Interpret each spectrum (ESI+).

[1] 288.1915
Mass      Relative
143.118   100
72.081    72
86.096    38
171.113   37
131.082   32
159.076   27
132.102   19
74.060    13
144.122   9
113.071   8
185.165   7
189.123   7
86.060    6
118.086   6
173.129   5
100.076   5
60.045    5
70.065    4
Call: Fragment formulas: 143.118 C7H15N2O+, 72.081 C4H10N+. C13H26N3O4+; most likely C13H25N3O4 as [M+H]+. No structure assigned. (p = 0.99). Retention time: 57 s.
Ranked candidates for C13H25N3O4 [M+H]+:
  Ala-Val-Val, CC(N)C(=O)NC(C(=O)NC(C(=O)O)C(C)C)C(C)C (35%)
  Val-Ala-Val, CC(NC(=O)C(N)C(C)C)C(=O)NC(C(=O)O)C(C)C (4%)
  something else (61%)

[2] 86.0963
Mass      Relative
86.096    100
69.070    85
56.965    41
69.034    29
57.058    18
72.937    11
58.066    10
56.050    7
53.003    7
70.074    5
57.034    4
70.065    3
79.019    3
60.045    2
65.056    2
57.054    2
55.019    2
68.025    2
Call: Main product ions: 69.070 C5H9+, 58.066 C3H8N+, 56.050 C3H6N+. The ion is C5H12N+. May be an in-source fragment. (p = 1.00). Retention time: 58 s.

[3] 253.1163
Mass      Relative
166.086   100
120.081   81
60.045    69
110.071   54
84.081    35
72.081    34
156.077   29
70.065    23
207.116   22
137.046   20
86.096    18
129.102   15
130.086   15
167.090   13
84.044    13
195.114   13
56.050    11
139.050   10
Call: [M+H]+ of C12H16N2O4. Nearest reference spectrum Ser-phe, NC(CO)C(=O)NC(Cc1ccccc1)C(=O)O; the fit is partial, so an isomer is as likely. Compound class: Organic acids and derivatives > Carboxylic acids and derivatives. Retention time: 59 s.

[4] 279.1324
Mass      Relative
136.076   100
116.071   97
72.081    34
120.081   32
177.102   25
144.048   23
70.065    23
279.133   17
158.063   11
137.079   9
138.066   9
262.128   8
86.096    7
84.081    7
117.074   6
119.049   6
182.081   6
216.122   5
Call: Fragments: 136.076 C8H10NO+, 120.081 C8H10N+, 116.071 C5H10NO2+, 72.081 C4H10N+. [M+H]+ of C14H18N2O4. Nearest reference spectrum tyrosyl-proline, NC(Cc1ccc(O)cc1)C(=O)N1CCCC1C(=O)O; the fit is partial, so an isomer is as likely. Belongs to Carboxylic acids and derivatives. Retention time: 59 s.

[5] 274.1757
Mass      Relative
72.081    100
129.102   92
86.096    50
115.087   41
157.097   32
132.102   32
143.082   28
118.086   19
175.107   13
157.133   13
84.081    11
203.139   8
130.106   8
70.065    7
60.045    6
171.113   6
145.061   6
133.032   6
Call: Fragments: 129.102 C6H13N2O+, 86.096 C5H12N+, 72.081 C4H10N+. C12H24N3O4+; most likely C12H23N3O4 as [M+H]+. No structure assigned. (p = 0.98). Retention time: 60 s.

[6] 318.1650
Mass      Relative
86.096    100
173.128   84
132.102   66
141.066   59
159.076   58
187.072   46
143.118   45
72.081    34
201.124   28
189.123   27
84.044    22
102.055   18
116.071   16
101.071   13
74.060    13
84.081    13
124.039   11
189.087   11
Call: Fragment formulas: 173.128 C8H17N2O2+, 132.102 C6H14NO2+, 86.096 C5H12N+. C13H24N3O6+; most likely C13H23N3O6 as [M+H]+. No structure assigned. (p = 1.00). Retention time: 61 s.

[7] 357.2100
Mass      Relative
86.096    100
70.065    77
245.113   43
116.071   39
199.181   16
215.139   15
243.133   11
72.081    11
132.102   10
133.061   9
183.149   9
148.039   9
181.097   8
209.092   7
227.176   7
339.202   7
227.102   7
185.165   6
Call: Fragments: 245.113 C10H17N2O5+, 215.139 C10H19N2O3+, 199.181 C11H23N2O+, 116.071 C5H10NO2+, 86.096 C5H12N+, 70.065 C4H8N+. C16H29N4O5+; most likely C16H28N4O5 as [M+H]+. No structure assigned. (p = 0.96). Retention time: 63 s.

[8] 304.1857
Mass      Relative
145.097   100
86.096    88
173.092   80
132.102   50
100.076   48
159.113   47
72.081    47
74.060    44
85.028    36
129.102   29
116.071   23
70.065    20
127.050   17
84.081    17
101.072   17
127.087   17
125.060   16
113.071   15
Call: Main product ions: 173.092 C7H13N2O3+, 145.097 C6H13N2O2+, 86.096 C5H12N+. C13H26N3O5+; most likely C13H25N3O5 as [M+H]+. No structure assigned. Likely class: Polypeptides. (p = 0.96). Retention time: 67 s.
Ranked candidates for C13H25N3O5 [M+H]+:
  Thr-Ala-Ile, CCC(C)C(NC(=O)C(C)NC(=O)C(N)C(C)O)C(=O)O (26%)
  Thr-Ala-Leu, CC(C)CC(NC(=O)C(C)NC(=O)C(N)C(C)O)C(=O)O (9%)
  something else (65%)

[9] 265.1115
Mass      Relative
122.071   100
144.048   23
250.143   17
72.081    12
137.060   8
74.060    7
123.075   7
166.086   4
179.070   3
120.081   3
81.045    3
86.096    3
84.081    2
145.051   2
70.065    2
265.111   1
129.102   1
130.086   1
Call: Main product ions: 144.048 C6H10NOS+, 122.071 C6H8N3+. The ion is C12H17N4OS+. Likely class: Diazines. (p = 1.00). Retention time: 70 s.

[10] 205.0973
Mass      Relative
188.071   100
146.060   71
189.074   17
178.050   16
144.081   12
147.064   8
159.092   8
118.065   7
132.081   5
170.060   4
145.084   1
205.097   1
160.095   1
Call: Losses: H3N (ammonia) to 188.071. Putatively Tryptophan (C11H12N2O2, [M+H]+): NC(Cc1c[nH]c2ccccc12)C(=O)O The spectrum does not separate it from O=C(O)CNCc1c[nH]c2ccccc12. Class: Indoles and derivatives. Retention time: 73 s.

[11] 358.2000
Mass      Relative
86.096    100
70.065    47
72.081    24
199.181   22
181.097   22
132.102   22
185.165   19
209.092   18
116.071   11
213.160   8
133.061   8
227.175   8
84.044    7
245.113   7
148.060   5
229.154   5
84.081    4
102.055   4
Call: Fragments: 86.096 C5H12N+, 70.065 C4H8N+. C16H28N3O6+; most likely C16H27N3O6 as [M+H]+. No structure assigned. Likely class: Carboxylic acids and derivatives. (p = 0.99). Retention time: 73 s.
Ranked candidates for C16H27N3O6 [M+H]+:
  Pro-Glu-Ile, CCC(C)C(NC(=O)C(CCC(=O)O)NC(=O)C1CCCN1)C(=O)O (12%)
  Glu-Ile-Pro, CCC(C)C(NC(=O)C(N)CCC(=O)O)C(=O)N1CCCC1C(=O)O (3%)
  something else (85%)

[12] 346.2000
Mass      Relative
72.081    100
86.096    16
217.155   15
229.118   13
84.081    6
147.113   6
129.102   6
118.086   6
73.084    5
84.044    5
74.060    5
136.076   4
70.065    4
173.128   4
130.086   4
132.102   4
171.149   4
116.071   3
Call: Fragment formulas: 229.118 C10H17N2O4+, 217.155 C10H21N2O3+, 147.113 C6H15N2O2+, 86.096 C5H12N+, 84.081 C5H10N+, 72.081 C4H10N+. C15H28N3O6+; most likely C15H27N3O6 as [M+H]+. No structure assigned. Likely class: Carboxylic acids and derivatives. (p = 0.92). Retention time: 75 s.

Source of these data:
Organism or sample type: Mus musculus
Instrument: Q Exactive
Study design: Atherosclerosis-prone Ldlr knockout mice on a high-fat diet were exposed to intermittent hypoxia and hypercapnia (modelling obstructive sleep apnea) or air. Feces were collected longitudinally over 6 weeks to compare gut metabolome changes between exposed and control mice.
Genotype: Ldlr knockout
Health: healthy
Medium: high-fat diet
Method: RPLC positive mode Q Exactive
Material: feces
Time: age 15 weeks
Treatment: air (control)
Project: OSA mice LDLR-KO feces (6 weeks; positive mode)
